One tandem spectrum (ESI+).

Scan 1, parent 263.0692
**30-100%** 85.028 [C4H5O2+], 142.032 [C6H8NOS+]
**5-30%** 59.049 [C3H7O+], 76.021 [C2H6NS+], 80.049 [C5H6N+], 84.044 [C4H6NO+], 86.032, 86.096 [C5H12N+], 97.011 [C5H5S+], 114.037 [C5H8NS+], 145.049 [C6H9O4+], 160.042 [C6H10NO2S+], 170.027 [C7H8NO2S+], 263.069 [C9H15N2O5S+ precursor]
Ion formula C9H15N2O5S+; adduct and structure open. Class: Carboxylic acids and derivatives. (p = 0.95). RT = 70 s

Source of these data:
Source: Mus musculus
MS platform: Q Exactive
Study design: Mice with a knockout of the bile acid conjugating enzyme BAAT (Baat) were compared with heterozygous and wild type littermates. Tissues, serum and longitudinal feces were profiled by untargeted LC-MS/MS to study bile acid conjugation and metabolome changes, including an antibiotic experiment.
Sample: material: cecum; genotype: Baat knockout; extract: 70% methanol
Study: BAAT knockout mouse metabolome
